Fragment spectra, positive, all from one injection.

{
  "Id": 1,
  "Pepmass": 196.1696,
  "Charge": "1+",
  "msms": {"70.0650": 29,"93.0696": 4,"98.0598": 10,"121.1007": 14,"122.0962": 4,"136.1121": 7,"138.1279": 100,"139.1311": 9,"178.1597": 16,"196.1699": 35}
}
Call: Composition C12H22NO+; not identified further. Retention 369 s.

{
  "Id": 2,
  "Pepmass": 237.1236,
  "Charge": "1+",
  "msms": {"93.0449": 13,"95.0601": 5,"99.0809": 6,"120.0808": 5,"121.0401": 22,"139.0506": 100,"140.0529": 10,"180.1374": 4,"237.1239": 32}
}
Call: Ion C12H17N2O3+, likely [M+H]+ of C12H16N2O3; structure open. Likely class: Pyridines and derivatives. Retention 370 s.

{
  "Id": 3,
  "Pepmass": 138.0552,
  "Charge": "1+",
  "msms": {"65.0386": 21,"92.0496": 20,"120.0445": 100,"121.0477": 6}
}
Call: Composition C7H8NO2+; not identified further. Retention 407 s.

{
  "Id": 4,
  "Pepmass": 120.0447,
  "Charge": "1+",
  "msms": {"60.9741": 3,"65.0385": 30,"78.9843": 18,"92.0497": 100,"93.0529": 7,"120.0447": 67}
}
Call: C7H7NO2, seen as [M+H-H2O]+; assigned to 2-Aminobenzoic acid, Nc1ccccc1C(=O)O. Retention 408 s.
Candidates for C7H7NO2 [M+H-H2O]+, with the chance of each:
2-Aminobenzoic acid, Nc1ccccc1C(=O)O, p=94%
not listed, p=6%

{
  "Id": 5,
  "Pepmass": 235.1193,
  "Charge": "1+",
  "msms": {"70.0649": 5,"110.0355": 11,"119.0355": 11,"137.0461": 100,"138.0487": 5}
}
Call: Ion C11H15N4O2+, likely [M+H]+ of C11H14N4O2; structure open. Likely class: Imidazopyrimidines. Retention 421 s.

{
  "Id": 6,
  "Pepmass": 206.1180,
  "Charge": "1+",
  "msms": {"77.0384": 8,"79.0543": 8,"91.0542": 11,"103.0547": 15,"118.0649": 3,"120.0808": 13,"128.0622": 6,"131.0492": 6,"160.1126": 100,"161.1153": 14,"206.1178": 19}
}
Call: Composition C12H16NO2+; not identified further. Likely class: Carboxylic acids and derivatives. Retention 455 s.

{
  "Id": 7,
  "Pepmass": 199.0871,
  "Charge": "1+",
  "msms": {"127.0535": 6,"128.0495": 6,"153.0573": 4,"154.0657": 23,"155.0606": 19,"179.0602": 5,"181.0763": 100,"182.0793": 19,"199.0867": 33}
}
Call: Ion C12H11N2O+, likely [M+H]+ of C12H10N2O; structure open. Retention 456 s.
Candidates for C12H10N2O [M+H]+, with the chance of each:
OCc1nccc2c1[nH]c1ccccc12, p=19%
9H-pyrido[3,4-b]indol-3-ylmethanol, OCc1cc2c(cn1)[nH]c1ccccc12, p=12%
not listed, p=69%

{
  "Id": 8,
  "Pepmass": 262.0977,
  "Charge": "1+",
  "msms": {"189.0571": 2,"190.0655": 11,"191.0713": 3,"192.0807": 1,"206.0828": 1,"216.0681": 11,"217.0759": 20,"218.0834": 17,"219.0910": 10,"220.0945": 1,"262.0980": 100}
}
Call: Ion C16H12N3O+, likely [M+H]+ of C16H11N3O; structure open. Retention 497 s.
Candidates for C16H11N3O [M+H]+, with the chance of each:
10H-indolo[3,2-b]quinoline-11-carboxamide, NC(=O)c1c2ccccc2nc2c1[nH]c1ccccc12, p=25%
not listed, p=75%

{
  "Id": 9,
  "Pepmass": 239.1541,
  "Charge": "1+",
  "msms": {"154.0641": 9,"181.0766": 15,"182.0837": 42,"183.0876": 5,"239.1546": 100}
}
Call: Composition C16H19N2+; not identified further. Retention 641 s.

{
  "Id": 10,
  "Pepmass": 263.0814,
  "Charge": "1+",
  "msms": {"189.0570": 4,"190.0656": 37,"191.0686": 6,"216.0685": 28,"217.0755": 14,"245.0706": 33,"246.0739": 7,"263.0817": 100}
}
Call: Ion C16H11N2O2+, likely [M+H]+ of C16H10N2O2; structure open. Retention 656 s.
Candidates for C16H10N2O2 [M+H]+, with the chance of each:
5,8-dihydroquinolino[3,4-c]quinoline-6,7-dione, O=c1[nH]c2ccccc2c2c1c(=O)[nH]c1ccccc12, p=14%
6H-indolo[2,3-b]quinoline-4-carboxylic acid, O=C(O)c1cccc2cc3c(nc12)[nH]c1ccccc13, p=8%
5H-indolo[3,2-b]quinoline-11-carboxylic acid, O=C(O)c1c2nc3ccccc3c-2[nH]c2ccccc12, p=6%
not listed, p=72%

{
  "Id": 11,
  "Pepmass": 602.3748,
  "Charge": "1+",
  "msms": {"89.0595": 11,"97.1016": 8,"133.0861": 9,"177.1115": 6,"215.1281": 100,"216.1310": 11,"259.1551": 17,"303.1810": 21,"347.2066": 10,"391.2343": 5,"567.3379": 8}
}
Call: Ion C27H56NO13+, likely [M+NH4]+ of C27H52O13; structure open. Retention 661 s.
Candidates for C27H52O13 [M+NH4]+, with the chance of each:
O=C(O)CCCCCCCC(=O)OCCOCCOCCOCCOCCOCCOCCOCCOCCO (in silico), p=15%
O=C(CCCCCCCC(=O)OCCOCCOCCOCCOCCO)OCCOCCOCCOCCO (in silico), p=7%
not listed, p=78%

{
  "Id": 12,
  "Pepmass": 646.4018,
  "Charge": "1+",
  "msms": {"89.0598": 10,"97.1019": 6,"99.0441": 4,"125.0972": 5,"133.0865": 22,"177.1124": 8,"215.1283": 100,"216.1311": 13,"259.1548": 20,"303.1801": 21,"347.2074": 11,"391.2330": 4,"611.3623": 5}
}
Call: Ion C29H60NO14+, likely [M+NH4]+ of C29H56O14; structure open. Retention 667 s.
Candidates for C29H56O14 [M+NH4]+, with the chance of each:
O=C(O)CCCCCCCC(=O)OCCOCCOCCOCCOCCOCCOCCOCCOCCOCCO (in silico), p=16%
not listed, p=84%

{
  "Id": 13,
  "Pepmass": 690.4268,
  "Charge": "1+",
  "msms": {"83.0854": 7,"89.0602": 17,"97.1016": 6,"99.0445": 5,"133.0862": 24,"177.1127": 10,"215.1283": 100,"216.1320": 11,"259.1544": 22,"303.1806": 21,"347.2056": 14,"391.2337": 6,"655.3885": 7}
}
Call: Ion C31H64NO15+, likely [M+NH4]+ of C31H60O15; structure open. Retention 673 s.
Candidates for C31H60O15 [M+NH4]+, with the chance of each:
O=C(O)CCCCCCCC(=O)OCCOCCOCCOCCOCCOCCOCCOCCOCCOCCOCCO (in silico), p=20%
not listed, p=80%

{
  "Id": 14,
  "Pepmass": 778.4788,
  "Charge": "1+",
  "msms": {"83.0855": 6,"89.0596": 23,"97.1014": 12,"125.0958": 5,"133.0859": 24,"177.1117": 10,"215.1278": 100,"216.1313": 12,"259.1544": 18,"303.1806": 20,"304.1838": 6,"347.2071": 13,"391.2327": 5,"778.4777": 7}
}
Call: Ion C35H72NO17+, likely [M+NH4]+ of C35H68O17; structure open. Retention 684 s.
Candidates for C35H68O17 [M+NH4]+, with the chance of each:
O=C(O)CCCCCCCC(=O)OCCOCCOCCOCCOCCOCCOCCOCCOCCOCCOCCOCCOCCO (in silico), p=22%
not listed, p=78%

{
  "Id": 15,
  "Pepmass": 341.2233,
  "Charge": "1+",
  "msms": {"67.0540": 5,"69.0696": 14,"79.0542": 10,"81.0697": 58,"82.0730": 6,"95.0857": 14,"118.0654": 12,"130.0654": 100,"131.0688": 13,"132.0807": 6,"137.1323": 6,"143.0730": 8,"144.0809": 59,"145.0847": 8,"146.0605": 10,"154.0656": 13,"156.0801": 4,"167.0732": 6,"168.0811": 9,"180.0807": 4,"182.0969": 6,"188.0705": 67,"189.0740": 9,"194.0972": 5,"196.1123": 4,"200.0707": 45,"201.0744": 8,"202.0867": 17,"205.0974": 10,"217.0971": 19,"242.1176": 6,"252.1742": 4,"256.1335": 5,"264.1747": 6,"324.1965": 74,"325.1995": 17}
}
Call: Ion C21H29N2O2+, likely [M+H]+ of C21H28N2O2; structure open. Retention 769 s.
Candidates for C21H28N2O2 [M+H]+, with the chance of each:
3-geranyl-2,3-dihydro-2,N(alpha)-cyclo-tryptophan, CC(C)=CCCC(C)=CCC12CC(C(=O)O)NC1Nc1ccccc12, p=16%
CC(C)=CCCC(C)=CCNC(Cc1c[nH]c2ccccc12)C(=O)O, p=8%
not listed, p=76%

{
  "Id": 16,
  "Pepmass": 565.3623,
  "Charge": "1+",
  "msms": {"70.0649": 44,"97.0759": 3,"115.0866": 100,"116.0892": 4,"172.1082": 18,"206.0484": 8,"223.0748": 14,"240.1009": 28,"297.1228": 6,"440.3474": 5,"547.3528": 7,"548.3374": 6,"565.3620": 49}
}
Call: Level 4: C27H45FN8O4 | [M+H]+. Retention 870 s.

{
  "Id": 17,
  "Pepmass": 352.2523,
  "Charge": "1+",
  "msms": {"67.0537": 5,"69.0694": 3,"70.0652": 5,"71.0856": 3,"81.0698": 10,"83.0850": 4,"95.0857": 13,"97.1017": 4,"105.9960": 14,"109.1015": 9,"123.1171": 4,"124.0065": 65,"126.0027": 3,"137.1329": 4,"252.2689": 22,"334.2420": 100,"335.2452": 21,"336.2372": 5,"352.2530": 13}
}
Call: Ion C17H38NO4S+, likely [M+H]+ of C17H37NO4S; structure open. Likely class: Organic sulfonic acids and derivatives. Retention 881 s.
Candidates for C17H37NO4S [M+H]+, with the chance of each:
Capnine, CC(C)CCCCCCCCCCCC(O)C(N)CS(=O)(=O)O, p=30%
CCCCCCCCCCCCCCC(O)C(N)CS(=O)(=O)O (in silico), p=8%
not listed, p=62%

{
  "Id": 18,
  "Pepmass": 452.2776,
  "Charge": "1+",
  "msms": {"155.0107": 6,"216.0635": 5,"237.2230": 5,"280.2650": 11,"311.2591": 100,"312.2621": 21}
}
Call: lysophosphatidylethanolamine; LPE 16:1; C21H42NO7P; [M+H]+. Double-bond position and branching are not determined. Retention 929 s.

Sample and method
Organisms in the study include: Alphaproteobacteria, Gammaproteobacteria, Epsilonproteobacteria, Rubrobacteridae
MS platform: maXis
Run details: method: C18 reversed phase, positive ESI, maXis QToF; material: bacterial cells; extract: acetone extract of biomass
Study: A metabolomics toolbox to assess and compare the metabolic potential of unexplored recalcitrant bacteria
